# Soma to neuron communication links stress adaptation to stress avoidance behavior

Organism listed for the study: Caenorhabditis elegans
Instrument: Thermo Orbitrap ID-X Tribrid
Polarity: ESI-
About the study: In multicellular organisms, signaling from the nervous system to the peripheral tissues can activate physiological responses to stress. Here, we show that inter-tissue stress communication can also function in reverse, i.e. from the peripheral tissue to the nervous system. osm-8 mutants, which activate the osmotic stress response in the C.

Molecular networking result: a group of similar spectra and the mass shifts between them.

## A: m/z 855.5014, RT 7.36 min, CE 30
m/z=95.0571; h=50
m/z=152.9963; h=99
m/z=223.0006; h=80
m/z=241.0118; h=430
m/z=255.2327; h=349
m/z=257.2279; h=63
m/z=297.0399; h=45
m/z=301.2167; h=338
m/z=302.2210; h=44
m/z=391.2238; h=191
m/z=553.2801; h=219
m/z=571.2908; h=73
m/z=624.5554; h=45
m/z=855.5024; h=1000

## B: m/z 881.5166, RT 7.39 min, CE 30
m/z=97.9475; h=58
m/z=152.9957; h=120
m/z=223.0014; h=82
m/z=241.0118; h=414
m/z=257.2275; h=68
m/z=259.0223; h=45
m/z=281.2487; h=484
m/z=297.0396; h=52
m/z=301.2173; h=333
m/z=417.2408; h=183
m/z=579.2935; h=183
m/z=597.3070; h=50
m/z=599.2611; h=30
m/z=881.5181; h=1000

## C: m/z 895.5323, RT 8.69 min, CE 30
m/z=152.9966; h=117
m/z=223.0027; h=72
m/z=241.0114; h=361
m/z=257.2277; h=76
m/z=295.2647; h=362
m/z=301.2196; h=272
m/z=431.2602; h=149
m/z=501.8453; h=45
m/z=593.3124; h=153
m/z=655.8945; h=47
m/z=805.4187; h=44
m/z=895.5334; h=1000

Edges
B = A +C2H2 (26.0152)
C = A +C3H4 (40.0309)

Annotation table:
A: Head-group and chain ions give phosphatidylinositol: PI 16:0_20:5, C45H77O13P, [M-H]-.
B: Fragments are those of a phosphatidylinositol. Mass fits PI 18:1_20:5, C47H79O13P, as [M-H]-. Double-bond positions are not determined.
C: Ion C48H80O13P-, likely [M-H]- of C48H81O13P; structure open. Class: Glycerophospholipids.
